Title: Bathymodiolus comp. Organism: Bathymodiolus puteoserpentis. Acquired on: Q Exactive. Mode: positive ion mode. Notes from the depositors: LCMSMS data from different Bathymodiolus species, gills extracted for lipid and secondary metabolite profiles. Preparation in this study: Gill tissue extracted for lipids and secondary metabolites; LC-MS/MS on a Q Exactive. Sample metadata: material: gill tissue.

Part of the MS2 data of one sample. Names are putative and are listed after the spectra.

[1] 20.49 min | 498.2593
59.0499   11.3 "C3H7O+", 89.0602   4.1 "C4H9O2+", 101.0603   9.7 "C5H9O2+", 120.9663   15.7, 164.0084   6.0 "C2H8NNaO4P+", 195.0035   5.8 "C3H9NaO6P+", 274.9529   9.9, 334.8060   4.3, 335.2574   13.0 "C19H36NaO3+", 336.8020   12.1, 357.2386   8.7, 362.7834   5.1, 375.2515   9.2 "C21H36NaO4+", 437.2060   20.8, 455.2172   100.0 "C21H37NaO7P+", 456.2183   11.8
[2] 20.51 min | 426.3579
59.0499   28.7 "C3H7O+", 60.0816   17.1 "C3H10N+", 85.0290   100.0 "C4H5O2+", 101.0601   13.1 "C5H9O2+", 117.0912   5.1 "C6H13O2+", 285.2422   14.9, 426.3580   37.1 "C25H48NO4+ (precursor)"
[3] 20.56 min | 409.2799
57.0706   6.2 "C4H9+", 59.0500   20.3 "C3H7O+", 71.0862   5.4 "C5H11+", 89.0602   11.2 "C4H9O2+", 101.0602   100.0 "C5H9O2+", 186.9946   4.4
[4] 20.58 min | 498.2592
57.0707   4.9 "C4H9+", 59.0500   17.3 "C3H7O+", 66.8842   10.7, 71.0862   5.9 "C5H11+", 89.0602   8.1 "C4H9O2+", 101.0600   8.9 "C5H9O2+", 120.9664   13.8, 164.0089   8.4 "C2H8NNaO4P+", 195.0032   8.0 "C3H9NaO6P+", 274.9525   13.1, 335.2580   10.8, 336.8035   9.7, 357.2392   8.0, 375.2523   4.9 "C21H36NaO4+", 437.2057   19.1, 455.2169   100.0 "C21H37NaO7P+", 456.2204   10.9
[5] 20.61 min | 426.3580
59.0500   29.2 "C3H7O+", 60.0817   15.2 "C3H10N+", 85.0290   100.0 "C4H5O2+", 101.0602   15.3 "C5H9O2+", 117.0913   5.6 "C6H13O2+", 285.2424   15.3 "C17H33O3+", 426.3582   39.4 "C25H48NO4+ (precursor)"
[6] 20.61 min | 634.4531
57.0708   6.7 "C4H9+", 59.0499   6.3 "C3H7O+", 71.0863   37.3 "C5H11+", 85.1018   17.6 "C6H13+", 87.0448   10.1 "C4H7O2+", 89.0602   100.0 "C4H9O2+", 104.1071   7.6, 121.0650   10.4 "C8H9O+", 133.0861   60.8 "C6H13O3+", 165.0920   5.8 "C10H13O2+", 177.1134   5.6 "C8H17O4+", 247.2059   30.3 "C17H27O+", 291.2325   31.4 "C19H31O2+", 387.9299   4.8, 442.4289   6.2, 475.1181   5.6, 493.1285   6.3, 588.1077   5.2
[7] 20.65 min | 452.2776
62.0608   13.0 "C2H8NO+", 155.0105   5.6 "C3H8O5P+", 280.2635   6.3 "C18H34NO+", 311.2582   100.0 "C19H35O3+", 312.2615   10.3
[8] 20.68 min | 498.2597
59.0500   13.6 "C3H7O+", 89.0603   9.7 "C4H9O2+", 101.0602   11.7 "C5H9O2+", 120.9667   13.8, 164.0088   6.7 "C2H8NNaO4P+", 195.0036   7.4 "C3H9NaO6P+", 223.9622   6.0, 274.9534   15.6, 334.8060   7.4, 335.2586   10.1 "C21H35O3+", 336.8024   11.9, 357.2406   7.7 "C21H34NaO3+", 362.7825   6.4, 437.2065   19.9 "C21H35NaO6P+", 455.2175   100.0 "C21H37NaO7P+", 456.2226   13.4
[9] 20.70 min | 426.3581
59.0499   33.5 "C3H7O+", 60.0816   15.0 "C3H10N+", 85.0290   100.0 "C4H5O2+", 101.0602   17.4 "C5H9O2+", 117.0914   6.1 "C6H13O2+", 285.2425   16.7 "C17H33O3+", 426.3583   39.0 "C25H48NO4+ (precursor)"
[10] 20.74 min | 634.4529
57.0706   8.8 "C4H9+", 71.0862   38.8 "C5H11+", 79.9422   5.4, 85.1020   13.5 "C6H13+", 87.0446   13.1 "C4H7O2+", 89.0602   100.0 "C4H9O2+", 104.1078   5.9, 111.0151   5.7, 121.0651   7.5 "C8H9O+", 131.0706   5.2 "C6H11O3+", 133.0859   62.8 "C6H13O3+", 165.0913   11.7 "C10H13O2+", 177.1125   10.4 "C8H17O4+", 247.2063   27.0 "C17H27O+", 291.2318   44.2 "C19H31O2+", 309.2034   11.4, 447.1812   6.6, 475.1171   6.9
[11] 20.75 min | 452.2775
62.0608   14.0 "C2H8NO+", 155.0104   4.8 "C3H8O5P+", 280.2635   5.9 "C18H34NO+", 311.2581   100.0 "C19H35O3+", 312.2613   11.5
[12] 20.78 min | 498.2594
57.0706   5.8 "C4H9+", 59.0500   15.9 "C3H7O+", 71.0863   5.4 "C5H11+", 89.0604   8.1 "C4H9O2+", 101.0600   12.8 "C5H9O2+", 104.1074   6.0 "C5H14NO+", 117.0914   5.8 "C6H13O2+", 120.9664   15.0, 164.0085   5.7 "C2H8NNaO4P+", 195.0034   8.2 "C3H9NaO6P+", 274.9528   17.5, 335.2574   11.2 "C19H36NaO3+", 336.8026   12.8, 357.2375   9.0, 375.2521   5.4 "C21H36NaO4+", 437.2047   24.8, 455.2169   100.0 "C21H37NaO7P+", 456.2225   11.7
[13] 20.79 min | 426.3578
59.0500   36.6 "C3H7O+", 60.0816   15.6 "C3H10N+", 71.0863   4.3 "C5H11+", 85.0290   100.0 "C4H5O2+", 101.0601   16.6 "C5H9O2+", 117.0913   6.7 "C6H13O2+", 285.2423   19.6 "C17H33O3+", 426.3578   37.1 "C25H48NO4+ (precursor)"
[14] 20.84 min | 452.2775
62.0608   13.2 "C2H8NO+", 155.0104   4.9 "C3H8O5P+", 280.2636   6.1 "C18H34NO+", 311.2581   100.0 "C19H35O3+", 312.2614   11.2
[15] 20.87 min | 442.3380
57.0343   7.9 "C3H5O+", 57.0707   4.6 "C4H9+", 59.0500   100.0 "C3H7O+", 81.0706   4.9 "C6H9+", 89.0601   5.0 "C4H9O2+", 117.0913   30.9 "C6H13O2+", 139.0156   5.3, 175.1333   7.7 "C9H19O3+", 341.3255   5.5
[16] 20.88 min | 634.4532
57.0708   12.5 "C4H9+", 71.0861   40.0 "C5H11+", 85.1015   6.0 "C6H13+", 89.0603   100.0 "C4H9O2+", 116.1516   6.0, 133.0864   58.6 "C6H13O3+", 165.0914   6.3 "C10H13O2+", 177.1130   12.7 "C8H17O4+", 247.2055   13.0, 291.2321   29.1 "C19H31O2+", 447.1788   7.6
[17] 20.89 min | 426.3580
57.0343   4.7 "C3H5O+", 57.0707   4.1 "C4H9+", 59.0500   46.9 "C3H7O+", 60.0816   17.7 "C3H10N+", 85.0290   100.0 "C4H5O2+", 89.0602   4.1, 101.0602   22.3 "C5H9O2+", 117.0913   8.8 "C6H13O2+", 144.1020   4.4 "C7H14NO2+", 285.2425   21.1 "C17H33O3+", 426.3578   39.0 "C25H48NO4+ (precursor)"
[18] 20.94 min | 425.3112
57.0343   9.4 "C3H5O+", 59.0499   100.0 "C3H7O+", 60.0816   5.1, 85.0290   37.8, 89.0602   9.2 "C4H9O2+", 101.0601   12.3, 117.0912   19.5 "C6H13O2+", 133.0858   5.7, 285.2426   11.5, 365.1937   9.1
[19] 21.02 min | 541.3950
57.0344   11.6 "C3H5O+", 59.0499   100.0 "C3H7O+", 101.0604   16.5, 117.0912   20.6 "C6H13O2+", 146.9819   14.4, 259.2064   6.3, 326.1346   7.5, 327.1306   10.8
[20] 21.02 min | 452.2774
62.0609   14.4 "C2H8NO+", 155.0103   5.1 "C3H8O5P+", 280.2636   5.3 "C18H34NO+", 311.2580   100.0 "C19H35O3+", 312.2614   11.6

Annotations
1 (498.2593): Lipid LPE 18:3 (C23H42NO7P, [M+Na]+); chains and positions are not fixed. (p = 0.91)
2 (426.3579): Level 3: CAR 18:1 | C25H47NO4 | [M+H]+.
3 (409.2799): C20H41O8+; most likely C20H40O8 as [M+H]+. No structure assigned. Likely class: Carboxylic acids and derivatives.
4 (498.2592): Lipid LPE 18:3 (C23H42NO7P, [M+Na]+); chains and positions are not fixed. (p = 0.90)
5 (426.3580): acylcarnitine; CAR 18:1; C25H47NO4; [M+H]+.
6 (634.4531): Composition C33H64NO10+; not identified further.
7 (452.2776): Lipid: LPE 16:1 (C21H42NO7P, [M+H]+).
8 (498.2597): Lipid LPE 18:3 (C23H42NO7P, [M+Na]+); chains and positions are not fixed. (p = 0.90)
9 (426.3581): [M+H]+ of CAR 18:1, C25H47NO4 (rule-based lipid annotation).
10 (634.4529): Composition C33H64NO10+; not identified further. (p = 1.00)
11 (452.2775): [M+H]+ of LPE 16:1, C21H42NO7P (rule-based lipid annotation). Double-bond position and branching are not determined.
12 (498.2594): Lipid LPE 18:3 (C23H42NO7P, [M+Na]+); chains and positions are not fixed. (p = 0.91)
13 (426.3578): Level 3: CAR 18:1 | C25H47NO4 | [M+H]+. Double-bond position and branching are not determined.
14 (452.2775): [M+H]+ of LPE 16:1, C21H42NO7P (rule-based lipid annotation).
15 (442.3380): PPG (7), CC(O)COC(C)COC(C)COC(C)COC(C)COC(C)COC(C)CO or a close isomer (C21H44O8, [M+NH4]+). Likely class: Organooxygen compounds. (p = 0.92).
Candidates for C21H44O8 [M+NH4]+, with the chance of each: PPG (7), CC(O)COC(C)COC(C)COC(C)COC(C)COC(C)COC(C)CO: 0.34; CC(O)COCC(C)OCC(C)OCC(C)OCC(C)OCC(C)OCC(C)O: 0.06; other: 0.60
16 (634.4532): C33H60O10, [M+NH4]+: Nonoxynol-9 or an isomer (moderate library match). CCCCCCCCCc1ccc(OCCOCCOCCOCCOCCOCCOCCOCCOCCO)cc1
17 (426.3580): Level 3: CAR 18:1 | C25H47NO4 | [M+H]+. Double-bond position and branching are not determined.
18 (425.3112): [M+H]+ of C21H44O8. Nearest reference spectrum PPG (7), C(C)(COC(C)CO)OCC(C)OCC(C)OCC(C)OCC(C)OCC(C)O; the fit is partial, so an isomer is as likely.
19 (541.3950): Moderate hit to PPG (9), CC(O)COC(C)COC(C)COC(C)COC(C)COC(C)COC(C)COC(C)COC(C)CO; C27H56O10 as [M+H]+. The formula is firmer than the structure.
20 (452.2774): LPE 16:1, C21H42NO7P, [M+H]+; lysophosphatidylethanolamine by its class-specific fragments.
